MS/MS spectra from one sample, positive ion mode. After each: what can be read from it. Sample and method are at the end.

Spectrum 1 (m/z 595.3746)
188.0719 999 C11H10NO2+
337.2546 898 C24H33O+
541.3444 641 C35H45N2O3+
205.0989 634 C11H13N2O2+
319.2435 347
338.2578 285
542.3461 279
159.0930 240 C10H11N2+ tryptophan immonium
213.1656 150 C16H21+
227.1428 145
189.0761 123
209.1339 109 C16H17+
287.1435 100
206.1006 97
146.0608 87 C9H8NO+
227.1792 79
559.3542 78 C35H47N2O4+
320.2477 76
ID: Neutral formula C35H50N2O6 ([M+H]+); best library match Trp-CA, SMILES CC(CCC(=O)NC(Cc1c[nH]c2ccccc12)C(=O)O)C1CCC2C3C(O)CC4CC(O)CCC4(C)C3CC(O)C12C. Retention time: 328 s.

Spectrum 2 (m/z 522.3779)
468.3474 999
337.2557 716
132.1025 496 C6H14NO2+
319.2438 390
469.3528 310
338.2613 253
227.1427 226 C16H19O+
209.1330 212 C16H17+
486.3588 171 C30H48NO4+
465.2498 144
213.1651 120 C16H21+
295.2423 120
227.1797 112 C17H23+
159.1181 105 C12H15+
355.2690 95
293.2266 93
214.1414 78
309.2603 74
ID: [M+H]+ of C30H51NO6: Leucocholic acid, CC(C)CC(NC(=O)CCC(C)C1CCC2C3C(O)CC4CC(O)CCC4(C)C3CC(O)C12C)C(=O)O, or an isomer much like it. Likely class: Steroids and steroid derivatives. Estimated probability 0.93. Retention time: 329 s.
Structure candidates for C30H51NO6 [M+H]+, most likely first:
Leucocholic acid, CC(C)CC(NC(=O)CCC(C)C1CCC2C3C(O)CC4CC(O)CCC4(C)C3CC(O)C12C)C(=O)O (0.15)
Ile-CA, CCC(C)C(NC(=O)CCC(C)C1CCC2C3C(O)CC4CC(O)CCC4(C)C3CC(O)C12C)C(=O)O (0.05)
other (0.80)

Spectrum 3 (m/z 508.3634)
454.3328 999 C29H44NO3+
379.3009 499 C27H39O+
455.3366 428
253.1969 243 C19H25+
380.3011 237
227.1792 143 C17H23+
145.1060 129
147.1178 121 C11H15+
472.3441 109 C29H46NO4+
241.1983 108 C18H25+
211.1481 103 C16H19+
173.1327 98 C13H17+
171.1206 94
159.1193 92 C12H15+
447.2443 91
255.2163 89
215.1817 85 C16H23+
200.1335 84
ID: Likely formula C29H49NO6 ([M+H]+, ion C29H50NO6+). Likely class: Steroids and steroid derivatives. Estimated probability 0.96. Retention time: 332 s.
Structure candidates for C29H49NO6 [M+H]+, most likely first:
CC(CCCC(C)C1CCC2C3C(O)CC4CC(O)CCC4(C)C3CC(O)C12C)C(=O)NCC(=O)O (in silico) (0.16)
other (0.84)

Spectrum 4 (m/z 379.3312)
379.3318 999 precursor
362.3080 523 C23H40NO2+
294.2466 200 C18H32NO2+
363.3067 124 C22H39N2O2+
276.2317 105 C18H30NO+
206.1933 73 C14H24N+
292.2329 71
295.2389 53 C17H31N2O2+
ID: Composition C23H43N2O2+; not identified further. Estimated probability 0.98. Retention time: 345 s.

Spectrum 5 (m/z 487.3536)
188.0719 999 C11H10NO2+
159.0923 338 C10H11N2+
205.0986 224 C11H13N2O2+
189.0755 140
146.0611 135 C9H8NO+
132.0819 56 C9H10N+
160.0954 45
130.0664 35
423.3350 34
206.1008 32
170.0612 31
144.0802 31
424.3453 23
142.0674 21
ID: Likely formula C29H46N2O4 ([M+H]+, ion C29H47N2O4+). Likely class: Carboxylic acids and derivatives. Estimated probability 1.00. Retention time: 426 s.
Structure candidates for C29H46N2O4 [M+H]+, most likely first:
CCCCCCC(O)CCCCCCCCCCC(=O)NC(Cc1c[nH]c2ccccc12)C(=O)O (in silico) (0.09)
CCCCCCCCCC(O)CCCCCCCC(=O)NC(Cc1c[nH]c2ccccc12)C(=O)O (in silico) (0.06)
CCCCCCCC(O)CCCCCCCCCC(=O)NC(Cc1c[nH]c2ccccc12)C(=O)O (in silico) (0.05)
other (0.80)

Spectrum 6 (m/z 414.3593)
132.1029 999 C6H14NO2+
86.0986 544 C5H12N+
95.0870 59 C7H11+
339.2233 55
121.1016 52 C9H13+
350.3421 44 C23H44NO+
247.2444 41
121.0668 41 C8H9O+
133.1043 40
135.1189 39
69.0723 34
83.0869 30
265.2567 28
109.1050 27
87.1008 26
396.3440 25
149.1355 22
137.1341 22
ID: Composition C24H48NO4+; not identified further. Likely class: Carboxylic acids and derivatives. Estimated probability 1.00. Retention time: 435 s.

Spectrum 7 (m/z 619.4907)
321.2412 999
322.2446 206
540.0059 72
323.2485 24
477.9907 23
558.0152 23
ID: Composition C36H68NaO6+; not identified further. Estimated probability 0.90. Retention time: 441 s.

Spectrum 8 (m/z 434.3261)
434.3243 999 precursor
321.2410 337 C18H34NaO3+
322.2438 126
355.1982 120
154.0853 42 C6H13NNaO2+
302.2442 41 C18H33NNaO+
431.3548 39
320.2570 35 C18H35NNaO2+
371.1857 28
ID: Likely formula C24H45NO4 ([M+Na]+, ion C24H45NNaO4+). Likely class: Carboxylic acids and derivatives. Estimated probability 0.96. Retention time: 445 s.

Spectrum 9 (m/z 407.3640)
145.1339 999 C7H17N2O+
128.1080 395 C7H14NO+
86.0982 172 C5H12N+
365.3535 137 C23H45N2O+
146.1363 99
407.3632 98 precursor
348.3282 80 C23H42NO+
109.0933 47
129.1119 38
ID: Likely formula C25H46N2O2 ([M+H]+, ion C25H47N2O2+). Estimated probability 0.91. Retention time: 446 s.

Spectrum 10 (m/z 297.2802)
135.1180 999 C10H15+
121.1028 933 C9H13+
107.0871 919 C8H11+
95.0870 694 C7H11+
149.1337 666 C11H17+
93.0714 647 C7H9+
97.1032 480 C7H13+
83.0874 447 C6H11+
109.1026 408 C8H13+
81.0721 358 C6H9+
111.0824 337 C7H11O+
69.0723 331
163.1495 326 C12H19+
97.0670 307 C6H9O+
79.0560 281 C6H7+
247.2438 261 C18H31+
139.1137 251 C9H15O+
125.0973 249 C8H13O+
ID: Composition C19H37O2+; not identified further. Likely class: Fatty Acyls. Estimated probability 1.00. Retention time: 487 s.

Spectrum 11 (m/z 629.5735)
297.2798 999 C19H37O2+
265.2544 668 C18H33O+
247.2431 388 C18H31+
298.2825 218
149.1331 108 C11H17+
266.2573 95
248.2453 72
163.1503 57 C12H19+
135.1192 51 C10H15+
177.1648 50 C13H21+
157.1240 49 C9H17O2+
337.2102 46
95.0879 45
107.0860 41 C8H11+
165.1616 37
167.1457 37
125.0983 36
121.1034 35
ID: Composition C38H77O6+; not identified further. Likely class: Fatty Acyls. Estimated probability 0.99. Retention time: 488 s.

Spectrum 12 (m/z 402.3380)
121.0660 999 C8H9O+
402.3365 153 precursor
122.0695 108
311.2975 71 C20H39O2+
138.0949 70
115.9655 62
91.0549 41 C7H7+
ID: Composition C26H44NO2+; not identified further. Likely class: Phenols. Estimated probability 1.00. Retention time: 492 s.

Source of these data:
Sample origin: Homo sapiens
Acquired on: impact
Study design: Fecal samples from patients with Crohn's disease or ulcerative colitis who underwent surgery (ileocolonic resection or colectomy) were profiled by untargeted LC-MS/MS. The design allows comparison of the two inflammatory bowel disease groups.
Sample metadata: clinical group: Crohn's disease; treatment: surgery (ileocolonic resection or colectomy); material: feces
Project: SEED Grants - IBD Fecal
Accession: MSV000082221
